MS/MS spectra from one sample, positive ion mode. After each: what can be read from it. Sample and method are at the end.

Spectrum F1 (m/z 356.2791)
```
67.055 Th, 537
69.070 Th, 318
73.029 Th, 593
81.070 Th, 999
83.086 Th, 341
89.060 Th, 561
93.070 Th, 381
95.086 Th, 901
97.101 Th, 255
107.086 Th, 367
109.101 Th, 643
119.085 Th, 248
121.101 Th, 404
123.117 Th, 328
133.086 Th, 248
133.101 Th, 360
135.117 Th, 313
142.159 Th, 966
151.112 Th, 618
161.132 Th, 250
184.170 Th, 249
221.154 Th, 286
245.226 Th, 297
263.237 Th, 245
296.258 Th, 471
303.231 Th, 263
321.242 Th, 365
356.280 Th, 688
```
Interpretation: Ion formula probably C20H38NO4+. tR 251 s.

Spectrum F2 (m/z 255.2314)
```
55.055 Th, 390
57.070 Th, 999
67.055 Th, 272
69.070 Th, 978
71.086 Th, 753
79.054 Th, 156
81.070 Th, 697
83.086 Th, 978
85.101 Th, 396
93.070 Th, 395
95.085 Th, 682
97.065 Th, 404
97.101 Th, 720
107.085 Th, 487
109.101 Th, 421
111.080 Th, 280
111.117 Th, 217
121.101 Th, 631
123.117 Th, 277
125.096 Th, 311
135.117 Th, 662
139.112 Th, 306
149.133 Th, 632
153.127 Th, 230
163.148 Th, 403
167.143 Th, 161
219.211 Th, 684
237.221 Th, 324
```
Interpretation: Main product ions: 97.101 C7H13+, 83.086 C6H11+, 81.070 C6H9+, 71.086 C5H11+, 69.070 C5H9+, 57.070 C4H9+. The ion is C16H31O2+. tR 254 s.

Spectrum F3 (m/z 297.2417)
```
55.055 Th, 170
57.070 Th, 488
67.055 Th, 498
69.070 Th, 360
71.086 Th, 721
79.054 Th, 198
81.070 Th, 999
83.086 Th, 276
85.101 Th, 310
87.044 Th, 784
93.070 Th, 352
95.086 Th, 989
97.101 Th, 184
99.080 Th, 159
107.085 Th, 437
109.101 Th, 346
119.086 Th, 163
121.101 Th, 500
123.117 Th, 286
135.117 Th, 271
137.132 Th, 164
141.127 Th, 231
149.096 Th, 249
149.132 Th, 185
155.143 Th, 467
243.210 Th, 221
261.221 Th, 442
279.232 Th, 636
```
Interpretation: Ion C18H33O3+, likely [M+H]+ of C18H32O3; structure open. tR 250 s.

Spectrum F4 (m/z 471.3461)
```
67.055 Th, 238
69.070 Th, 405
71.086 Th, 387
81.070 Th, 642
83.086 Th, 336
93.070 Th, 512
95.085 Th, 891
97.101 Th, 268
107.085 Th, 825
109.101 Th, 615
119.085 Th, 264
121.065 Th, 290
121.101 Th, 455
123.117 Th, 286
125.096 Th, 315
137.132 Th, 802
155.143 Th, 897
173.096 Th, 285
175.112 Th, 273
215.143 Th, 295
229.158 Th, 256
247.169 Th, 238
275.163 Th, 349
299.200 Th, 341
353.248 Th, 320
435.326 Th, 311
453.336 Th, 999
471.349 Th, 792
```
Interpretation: Assigned ions: 453.336 C30H45O3+, 155.143 C10H19O+, 107.085 C8H11+, 95.085 C7H11+. The ion is C30H47O4+. tR 247 s.

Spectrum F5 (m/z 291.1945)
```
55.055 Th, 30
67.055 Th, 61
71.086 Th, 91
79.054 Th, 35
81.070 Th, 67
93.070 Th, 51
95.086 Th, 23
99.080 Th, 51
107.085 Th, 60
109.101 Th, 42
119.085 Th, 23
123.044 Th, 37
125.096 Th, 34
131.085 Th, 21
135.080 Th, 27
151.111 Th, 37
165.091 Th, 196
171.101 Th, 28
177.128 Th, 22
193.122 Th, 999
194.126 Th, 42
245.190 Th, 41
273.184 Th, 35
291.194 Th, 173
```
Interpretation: The ion is C18H27O3+. tR 257 s.

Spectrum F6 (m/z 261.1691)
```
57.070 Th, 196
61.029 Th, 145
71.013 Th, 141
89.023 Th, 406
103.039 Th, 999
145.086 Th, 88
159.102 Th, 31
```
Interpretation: Ion C13H25O5+, likely [M+H]+ of C13H24O5; structure open. tR 254 s.

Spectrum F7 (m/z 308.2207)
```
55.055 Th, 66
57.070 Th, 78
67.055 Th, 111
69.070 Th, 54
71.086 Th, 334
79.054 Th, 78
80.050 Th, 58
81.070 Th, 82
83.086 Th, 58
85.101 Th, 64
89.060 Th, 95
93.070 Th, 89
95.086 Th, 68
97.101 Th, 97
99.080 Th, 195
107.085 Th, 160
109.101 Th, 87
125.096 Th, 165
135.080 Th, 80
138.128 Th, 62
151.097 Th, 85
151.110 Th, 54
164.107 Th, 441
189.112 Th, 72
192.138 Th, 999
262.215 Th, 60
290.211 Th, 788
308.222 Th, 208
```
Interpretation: The ion is C18H30NO3+. tR 253 s.

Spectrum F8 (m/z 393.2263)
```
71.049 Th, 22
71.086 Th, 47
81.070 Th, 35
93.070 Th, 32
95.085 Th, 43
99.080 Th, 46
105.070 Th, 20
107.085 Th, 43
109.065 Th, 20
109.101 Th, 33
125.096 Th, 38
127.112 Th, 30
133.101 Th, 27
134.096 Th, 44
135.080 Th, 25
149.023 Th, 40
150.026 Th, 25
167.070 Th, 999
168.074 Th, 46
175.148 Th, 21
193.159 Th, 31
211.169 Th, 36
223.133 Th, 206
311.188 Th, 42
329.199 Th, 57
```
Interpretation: Fragments: 223.133 C13H19O3+, 167.070 C9H11O3+. The ion is C22H33O6+. tR 254 s.

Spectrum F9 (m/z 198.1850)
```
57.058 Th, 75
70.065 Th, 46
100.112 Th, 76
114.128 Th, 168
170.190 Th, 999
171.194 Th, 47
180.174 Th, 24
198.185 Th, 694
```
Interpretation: The ion is C12H24NO+. tR 253 s.

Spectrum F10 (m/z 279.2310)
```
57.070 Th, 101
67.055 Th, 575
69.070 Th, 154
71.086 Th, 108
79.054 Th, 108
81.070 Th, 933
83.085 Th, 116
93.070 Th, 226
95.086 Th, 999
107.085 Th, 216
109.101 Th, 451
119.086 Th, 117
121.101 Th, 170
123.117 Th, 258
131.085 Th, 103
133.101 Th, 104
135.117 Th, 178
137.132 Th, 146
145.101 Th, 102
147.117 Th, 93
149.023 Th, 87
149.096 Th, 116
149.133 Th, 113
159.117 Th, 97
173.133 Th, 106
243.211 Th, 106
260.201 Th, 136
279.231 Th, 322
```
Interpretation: The ion is C18H31O2+. tR 258 s.

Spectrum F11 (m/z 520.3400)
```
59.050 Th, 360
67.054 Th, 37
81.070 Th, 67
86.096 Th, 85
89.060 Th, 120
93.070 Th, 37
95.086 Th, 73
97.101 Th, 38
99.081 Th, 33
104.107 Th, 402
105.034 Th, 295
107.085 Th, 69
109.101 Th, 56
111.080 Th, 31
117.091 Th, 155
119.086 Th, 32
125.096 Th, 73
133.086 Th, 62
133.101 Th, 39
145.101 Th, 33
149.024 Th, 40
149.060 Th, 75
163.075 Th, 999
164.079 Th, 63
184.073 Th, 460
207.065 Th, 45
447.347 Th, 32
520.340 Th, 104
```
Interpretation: lysophosphatidylcholine; LPC 18:2; C26H50NO7P; [M+H]+. tR 250 s.

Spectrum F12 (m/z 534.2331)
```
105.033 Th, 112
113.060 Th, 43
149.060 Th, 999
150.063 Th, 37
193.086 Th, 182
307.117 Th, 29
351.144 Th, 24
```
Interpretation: Ion C27H36NO10+, likely [M+NH4]+ of C27H32O10; structure open. Likely class: Benzene and substituted derivatives. tR 259 s.
Possible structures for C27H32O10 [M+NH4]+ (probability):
O=C(CCCC(=O)OCCOCCOC(=O)c1ccccc1)OCCOCCOC(=O)c1ccccc1 (in silico), p=17%
CC(CC(=O)OCCOCCOC(=O)c1ccccc1)C(=O)OCCOCCOC(=O)c1ccccc1 (in silico), p=3%
not listed, p=80%

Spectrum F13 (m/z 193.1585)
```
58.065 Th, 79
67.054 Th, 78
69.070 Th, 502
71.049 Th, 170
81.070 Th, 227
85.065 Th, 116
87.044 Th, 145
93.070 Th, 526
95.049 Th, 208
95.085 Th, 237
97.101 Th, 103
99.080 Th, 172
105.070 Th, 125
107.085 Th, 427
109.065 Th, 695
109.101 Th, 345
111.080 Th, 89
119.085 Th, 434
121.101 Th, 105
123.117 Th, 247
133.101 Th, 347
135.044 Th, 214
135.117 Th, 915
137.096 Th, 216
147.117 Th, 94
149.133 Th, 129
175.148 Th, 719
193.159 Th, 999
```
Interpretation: Main product ions: 175.148 C13H19+, 135.117 C10H15+, 109.065 C7H9O+. Level 3: related to the [M+H-2H2O]+ ion of 12-Hydroxy lauric acid, O=C(O)CCCCCCCCCCCO, with +C (+12.0000 Da). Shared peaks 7, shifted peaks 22. That gives C13H21O+. The link is tentative. tR 259 s.

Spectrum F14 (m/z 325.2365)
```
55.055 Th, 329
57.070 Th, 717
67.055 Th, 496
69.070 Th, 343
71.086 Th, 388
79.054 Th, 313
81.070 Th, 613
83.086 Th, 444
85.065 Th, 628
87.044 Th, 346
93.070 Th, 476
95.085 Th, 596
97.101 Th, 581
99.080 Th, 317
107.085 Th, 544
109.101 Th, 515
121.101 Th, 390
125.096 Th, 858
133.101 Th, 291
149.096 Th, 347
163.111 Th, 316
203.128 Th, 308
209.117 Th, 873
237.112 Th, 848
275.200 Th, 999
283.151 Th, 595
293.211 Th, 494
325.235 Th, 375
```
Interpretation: Fragment formulas: 275.200 C18H27O2+, 209.117 C12H17O3+. The ion is C19H33O4+. tR 252 s.

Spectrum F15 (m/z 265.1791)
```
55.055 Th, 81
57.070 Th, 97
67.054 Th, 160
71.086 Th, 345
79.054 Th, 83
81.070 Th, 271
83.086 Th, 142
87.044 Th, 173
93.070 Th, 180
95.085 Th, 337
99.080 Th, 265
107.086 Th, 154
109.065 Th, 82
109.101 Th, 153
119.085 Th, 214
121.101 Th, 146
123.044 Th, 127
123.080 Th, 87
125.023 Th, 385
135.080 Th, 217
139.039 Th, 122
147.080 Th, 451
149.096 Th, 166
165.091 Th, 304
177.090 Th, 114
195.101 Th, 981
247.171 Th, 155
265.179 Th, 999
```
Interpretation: The ion is C16H25O3+. tR 249 s.

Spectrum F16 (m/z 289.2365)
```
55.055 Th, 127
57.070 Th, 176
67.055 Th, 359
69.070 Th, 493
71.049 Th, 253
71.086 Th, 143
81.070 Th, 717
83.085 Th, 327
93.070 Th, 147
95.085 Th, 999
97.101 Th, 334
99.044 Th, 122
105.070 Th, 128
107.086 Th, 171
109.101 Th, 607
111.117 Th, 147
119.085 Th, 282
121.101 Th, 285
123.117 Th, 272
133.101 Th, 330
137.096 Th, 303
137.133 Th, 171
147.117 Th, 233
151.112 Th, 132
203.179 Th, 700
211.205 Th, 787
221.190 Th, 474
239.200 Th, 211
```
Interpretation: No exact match. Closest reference: Nephromopsic acid, CCCCCCCCCCCCCC1OC(=O)C(C)C1C(=O)O ([M+CH3OH+H]+ 359.2792), shifted by -70.0419 (-C4H6O). (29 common, 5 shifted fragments) So [M+CH3OH+H]+ of C15H28O3. The link is tentative. tR 249 s.

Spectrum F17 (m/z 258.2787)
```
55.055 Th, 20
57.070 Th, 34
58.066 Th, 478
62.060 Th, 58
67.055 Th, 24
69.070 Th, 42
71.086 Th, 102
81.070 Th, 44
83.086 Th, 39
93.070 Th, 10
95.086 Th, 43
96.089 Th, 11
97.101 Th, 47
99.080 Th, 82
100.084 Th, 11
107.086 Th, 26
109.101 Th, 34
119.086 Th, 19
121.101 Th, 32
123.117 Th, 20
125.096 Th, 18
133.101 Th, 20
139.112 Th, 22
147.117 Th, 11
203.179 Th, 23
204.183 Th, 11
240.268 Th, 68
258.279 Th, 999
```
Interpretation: Ion C16H36NO+, likely [M+H]+ of C16H35NO; structure open. tR 252 s.

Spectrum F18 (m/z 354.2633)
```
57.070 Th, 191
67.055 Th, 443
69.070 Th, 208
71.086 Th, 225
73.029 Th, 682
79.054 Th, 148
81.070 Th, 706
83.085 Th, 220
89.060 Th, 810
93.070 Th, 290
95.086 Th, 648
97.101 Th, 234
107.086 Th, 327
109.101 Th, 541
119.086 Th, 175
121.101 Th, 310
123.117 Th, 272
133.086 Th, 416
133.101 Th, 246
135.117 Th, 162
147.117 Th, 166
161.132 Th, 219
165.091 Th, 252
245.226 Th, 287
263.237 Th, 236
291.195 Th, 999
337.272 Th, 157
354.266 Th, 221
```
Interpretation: Ion C20H36NO4+, likely [M+NH4]+ of C20H32O4; structure open. tR 259 s.

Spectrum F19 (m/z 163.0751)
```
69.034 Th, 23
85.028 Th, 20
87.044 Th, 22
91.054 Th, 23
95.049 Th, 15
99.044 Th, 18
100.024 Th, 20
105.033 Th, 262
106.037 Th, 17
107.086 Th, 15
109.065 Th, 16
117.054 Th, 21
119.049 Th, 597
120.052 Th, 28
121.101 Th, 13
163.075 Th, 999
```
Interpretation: Fragment formulas: 119.049 C8H7O+, 105.033 C7H5O+. The ion is C10H11O2+. tR 255 s.

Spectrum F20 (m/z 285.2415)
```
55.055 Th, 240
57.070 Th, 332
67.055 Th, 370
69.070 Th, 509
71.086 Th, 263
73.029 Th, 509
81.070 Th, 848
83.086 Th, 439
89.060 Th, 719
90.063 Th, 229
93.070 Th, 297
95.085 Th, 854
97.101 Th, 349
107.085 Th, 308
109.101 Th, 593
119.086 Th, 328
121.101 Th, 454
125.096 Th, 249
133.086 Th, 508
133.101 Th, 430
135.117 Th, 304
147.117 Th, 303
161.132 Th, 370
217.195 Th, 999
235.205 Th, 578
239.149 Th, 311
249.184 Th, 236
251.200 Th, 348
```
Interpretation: The ion is C17H33O3+. tR 247 s.

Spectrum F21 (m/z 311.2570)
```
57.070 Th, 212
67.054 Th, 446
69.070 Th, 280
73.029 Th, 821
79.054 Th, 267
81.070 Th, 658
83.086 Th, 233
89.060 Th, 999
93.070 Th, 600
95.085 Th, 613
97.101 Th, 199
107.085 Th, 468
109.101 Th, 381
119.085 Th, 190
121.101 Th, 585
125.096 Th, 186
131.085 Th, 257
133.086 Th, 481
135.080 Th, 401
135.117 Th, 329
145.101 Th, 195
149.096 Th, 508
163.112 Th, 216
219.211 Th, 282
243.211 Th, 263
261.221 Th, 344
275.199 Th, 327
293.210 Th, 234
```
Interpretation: Ion formula probably C19H35O3+. tR 260 s.

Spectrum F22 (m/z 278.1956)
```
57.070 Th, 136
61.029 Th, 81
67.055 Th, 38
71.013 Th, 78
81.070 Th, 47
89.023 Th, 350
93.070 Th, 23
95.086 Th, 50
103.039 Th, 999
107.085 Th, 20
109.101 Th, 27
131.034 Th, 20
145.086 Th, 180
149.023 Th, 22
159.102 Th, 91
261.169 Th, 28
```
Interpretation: Fragments: 159.102 C8H15O3+, 145.086 C7H13O3+, 103.039 C4H7O3+, 89.023 C3H5O3+, 61.029 C2H5O2+, 57.070 C4H9+. Ion C13H28NO5+, likely [M+NH4]+ of C13H24O5; structure open. tR 254 s.

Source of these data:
Source given for the study: environmental samples
Acquired on: Q Exactive
Study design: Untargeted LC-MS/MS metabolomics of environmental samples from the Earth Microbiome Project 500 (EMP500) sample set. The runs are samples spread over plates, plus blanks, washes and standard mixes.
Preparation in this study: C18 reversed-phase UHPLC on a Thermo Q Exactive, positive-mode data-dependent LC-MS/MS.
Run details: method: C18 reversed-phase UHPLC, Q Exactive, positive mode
Dataset: EMP 500 Metabolomics
